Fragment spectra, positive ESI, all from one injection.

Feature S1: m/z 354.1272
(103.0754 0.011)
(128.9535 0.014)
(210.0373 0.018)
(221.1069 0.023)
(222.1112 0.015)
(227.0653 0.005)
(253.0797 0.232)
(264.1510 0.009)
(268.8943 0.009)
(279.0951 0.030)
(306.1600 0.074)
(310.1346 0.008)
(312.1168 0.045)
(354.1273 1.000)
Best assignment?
Ion C19H20N3O2S+, likely [M+H]+ of C19H19N3O2S; structure open. Class: Benzothiazepines. RT 2.9 min.
Fragment ions: 103.0754 C5H11O2+ | 210.0373 C13H8NS+ | 221.1069 C15H13N2+ | 253.0797 C15H13N2S+ | 279.0951 C17H15N2S+ (loss of C2H5NO2) | 306.1600 C19H20N3O+ (loss of OS) | 312.1168 C17H18N3OS+ (loss of C2H2O) | 354.1273 precursor
Candidates for C19H19N3O2S [M+H]+, with the chance of each: O=C(O)CN1CCN(C2=Nc3ccccc3Sc3ccccc32)CC1 (in silico), p=0.22 | not listed, p=0.78

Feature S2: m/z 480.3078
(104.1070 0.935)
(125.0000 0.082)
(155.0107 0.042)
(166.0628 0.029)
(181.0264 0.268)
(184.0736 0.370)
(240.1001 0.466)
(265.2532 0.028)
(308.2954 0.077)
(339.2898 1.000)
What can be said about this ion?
The ion is C23H47NO7P+. RT 8.0 min.
Fragment ions: 104.1070 C5H14NO+ | 125.0000 C2H6O4P+ | 155.0107 C3H8O5P+ | 181.0264 C5H10O5P+ | 184.0736 C5H15NO4P+ | 240.1001 C8H19NO5P+ | 308.2954 C20H38NO+ | 339.2898 C21H39O3+

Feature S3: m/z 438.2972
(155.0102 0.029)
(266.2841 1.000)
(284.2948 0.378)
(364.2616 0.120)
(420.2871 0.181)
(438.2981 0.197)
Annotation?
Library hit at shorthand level: LPE O-16:1 | C21H44NO6P | [M+H]+. RT 8.5 min.
Fragment ions: 155.0102 C3H8O5P+ | 266.2841 C18H36N+ | 284.2948 C18H38NO+ | 364.2616 C18H39NO4P+ (loss of C3H6O2) | 420.2871 C21H43NO5P+ (loss of H2O) | 438.2981 precursor

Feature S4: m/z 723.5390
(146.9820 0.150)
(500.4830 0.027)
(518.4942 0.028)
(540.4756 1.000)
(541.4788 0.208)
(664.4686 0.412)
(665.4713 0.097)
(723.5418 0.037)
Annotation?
[M+Na]+ of SM 34:2;O2, C39H77N2O6P. RT 16.1 min.
Fragment ions: 146.9820 C2H5NaO4P+ | 664.4686 C36H68NNaO6P+ (loss of C3H9N) | 723.5418 precursor

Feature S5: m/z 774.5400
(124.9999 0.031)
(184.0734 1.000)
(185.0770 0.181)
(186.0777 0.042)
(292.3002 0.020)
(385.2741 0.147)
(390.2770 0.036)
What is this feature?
The ion is C45H77NO7P+. RT 19.7 min.
Fragment ions: 184.0734 C5H15NO4P+ | 385.2741 C25H37O3+

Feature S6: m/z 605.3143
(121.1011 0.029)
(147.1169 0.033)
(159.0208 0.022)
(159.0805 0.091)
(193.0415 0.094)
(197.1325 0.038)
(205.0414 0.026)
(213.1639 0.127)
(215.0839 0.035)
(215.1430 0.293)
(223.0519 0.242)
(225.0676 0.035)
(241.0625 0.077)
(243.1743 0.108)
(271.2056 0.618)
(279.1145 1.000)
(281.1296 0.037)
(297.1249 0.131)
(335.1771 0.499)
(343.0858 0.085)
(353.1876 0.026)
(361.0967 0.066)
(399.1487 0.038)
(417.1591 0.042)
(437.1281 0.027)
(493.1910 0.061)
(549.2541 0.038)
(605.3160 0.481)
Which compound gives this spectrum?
Neutral formula C33H50O6P2 ([M+H]+); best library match Bis (2,4-di-tert-butylphenyl) pentaerythritol diphosphite, SMILES CC(C)(C)c1ccc(OP2OCC3(CO2)COP(Oc2ccc(C(C)(C)C)cc2C(C)(C)C)OC3)c(C(C)(C)C)c1. RT 20.1 min.
Fragment ions: 159.0805 C11H11O+ | 213.1639 C16H21+ | 215.1430 C15H19O+ | 223.0519 C11H12O3P+ | 243.1743 C17H23O+ | 271.2056 C19H27O+ | 279.1145 C15H20O3P+ | 335.1771 C19H28O3P+ | 605.3160 precursor

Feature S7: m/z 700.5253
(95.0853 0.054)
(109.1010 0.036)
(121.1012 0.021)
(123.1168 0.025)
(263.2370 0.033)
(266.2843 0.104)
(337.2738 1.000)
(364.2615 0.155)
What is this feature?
PE O-34:3, C39H74NO7P, [M+H]+ (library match). RT 20.4 min.
Fragment ions: 95.0853 C7H11+ | 109.1010 C8H13+ | 121.1012 C9H13+ | 123.1168 C9H15+ | 263.2370 C18H31O+ | 266.2843 C18H36N+ | 337.2738 C21H37O3+

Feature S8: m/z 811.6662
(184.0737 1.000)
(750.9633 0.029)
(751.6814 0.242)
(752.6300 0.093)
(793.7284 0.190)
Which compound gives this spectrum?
[M+H]+ of SM 42:3;O2, C47H91N2O6P (rule-based lipid annotation). RT 22.4 min.
Fragment ions: 184.0737 C5H15NO4P+ | 752.6300 C45H87NO5P+ (loss of C2H5NO)

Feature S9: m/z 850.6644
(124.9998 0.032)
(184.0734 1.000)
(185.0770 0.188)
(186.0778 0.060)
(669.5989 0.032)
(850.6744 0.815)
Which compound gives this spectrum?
Level 3: PC O-42:5 | C50H92NO7P | [M+H]+. RT 22.8 min.
Fragment ions: 184.0734 C5H15NO4P+ | 850.6744 precursor

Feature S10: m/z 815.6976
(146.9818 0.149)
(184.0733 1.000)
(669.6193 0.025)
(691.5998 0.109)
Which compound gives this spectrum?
[M+H]+ of SM 42:1;O2, C47H95N2O6P. RT 23.9 min.
Fragment ions: 184.0733 C5H15NO4P+ | 691.5998 C40H84O6P+

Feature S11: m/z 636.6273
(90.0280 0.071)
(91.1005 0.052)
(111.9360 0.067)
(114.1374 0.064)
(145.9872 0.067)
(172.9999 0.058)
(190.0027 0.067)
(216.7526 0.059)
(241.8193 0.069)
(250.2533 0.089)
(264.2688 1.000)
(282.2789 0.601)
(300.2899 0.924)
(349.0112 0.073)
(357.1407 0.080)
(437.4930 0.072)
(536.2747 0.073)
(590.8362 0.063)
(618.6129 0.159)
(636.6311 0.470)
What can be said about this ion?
Cer 18:1;O2/23:0, C41H81NO3, [M+H]+; ceramide by its class-specific fragments. RT 24.7 min.
Fragment ions: 250.2533 C17H32N+ | 264.2688 C18H34N+ | 282.2789 C18H36NO+ | 300.2899 C18H38NO2+ | 636.6311 precursor

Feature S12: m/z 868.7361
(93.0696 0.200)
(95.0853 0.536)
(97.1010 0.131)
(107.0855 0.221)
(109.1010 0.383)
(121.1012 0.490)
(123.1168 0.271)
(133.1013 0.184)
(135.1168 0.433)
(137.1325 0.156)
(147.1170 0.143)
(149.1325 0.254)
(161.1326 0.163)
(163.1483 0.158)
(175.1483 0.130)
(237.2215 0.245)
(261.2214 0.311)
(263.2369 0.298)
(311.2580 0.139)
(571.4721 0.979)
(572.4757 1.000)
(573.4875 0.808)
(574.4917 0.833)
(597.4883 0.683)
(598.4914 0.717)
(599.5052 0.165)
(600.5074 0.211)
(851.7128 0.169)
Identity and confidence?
triacylglycerol; TG 52:6; C55H94O6; [M+NH4]+. RT 26.1 min.
Fragment ions: 93.0696 C7H9+ | 95.0853 C7H11+ | 97.1010 C7H13+ | 107.0855 C8H11+ | 109.1010 C8H13+ | 121.1012 C9H13+ | 123.1168 C9H15+ | 133.1013 C10H13+ | 135.1168 C10H15+ | 137.1325 C10H17+ | 147.1170 C11H15+ | 149.1325 C11H17+ | 161.1326 C12H17+ | 163.1483 C12H19+ | 175.1483 C13H19+ | 237.2215 C16H29O+ | 261.2214 C18H29O+ | 263.2369 C18H31O+ | 311.2580 C19H35O3+ | 571.4721 C37H63O4+ | 573.4875 C37H65O4+ | 597.4883 C39H65O4+ | 599.5052 C39H67O4+ | 851.7128 C55H95O6+ (loss of NH3)

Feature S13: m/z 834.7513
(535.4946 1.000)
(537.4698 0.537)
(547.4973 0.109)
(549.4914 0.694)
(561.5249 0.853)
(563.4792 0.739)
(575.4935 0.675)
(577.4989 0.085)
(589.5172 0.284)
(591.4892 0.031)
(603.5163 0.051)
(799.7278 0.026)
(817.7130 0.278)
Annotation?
The ion is C52H100NO6+. RT 27.2 min.
Fragment ions: 547.4973 C35H65NO3+• | 561.5249 C37H69O3+ | 575.4935 C36H65NO4+• | 589.5172 C38H69O4+

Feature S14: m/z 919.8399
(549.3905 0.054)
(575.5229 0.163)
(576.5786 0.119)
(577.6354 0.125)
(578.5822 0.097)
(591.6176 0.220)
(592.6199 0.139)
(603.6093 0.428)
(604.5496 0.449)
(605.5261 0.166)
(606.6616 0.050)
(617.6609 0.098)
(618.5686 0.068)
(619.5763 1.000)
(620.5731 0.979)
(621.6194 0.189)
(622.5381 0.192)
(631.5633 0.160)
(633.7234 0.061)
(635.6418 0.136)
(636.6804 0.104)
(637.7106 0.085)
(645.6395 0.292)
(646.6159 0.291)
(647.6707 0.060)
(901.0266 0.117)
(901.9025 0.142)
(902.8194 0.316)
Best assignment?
The ion is C57H111N2O6+. This ion alone may not settle the call. RT 28.4 min.
Fragment ions: 575.5229 C34H71O6+ | 591.6176 C39H79N2O+ | 603.6093 C41H79O2+ | 604.5496 C35H74NO6+ | 605.5261 C37H69N2O4+ | 617.6609 C43H85O+ | 618.5686 C36H76NO6+ | 619.5763 C39H75N2O3+ | 621.6194 C41H81O3+ | 622.5381 C38H72NO5+ | 635.6418 C41H83N2O2+ | 646.6159 C42H80NO3+ | 647.6707 C44H87O2+ | 902.8194 C57H108NO6+ (loss of NH3)

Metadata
Mass spectrometer: LTQ Velos ETD
This injection: run type: pooled QC; method: LC-MS/MS lipidomics positive mode
Project: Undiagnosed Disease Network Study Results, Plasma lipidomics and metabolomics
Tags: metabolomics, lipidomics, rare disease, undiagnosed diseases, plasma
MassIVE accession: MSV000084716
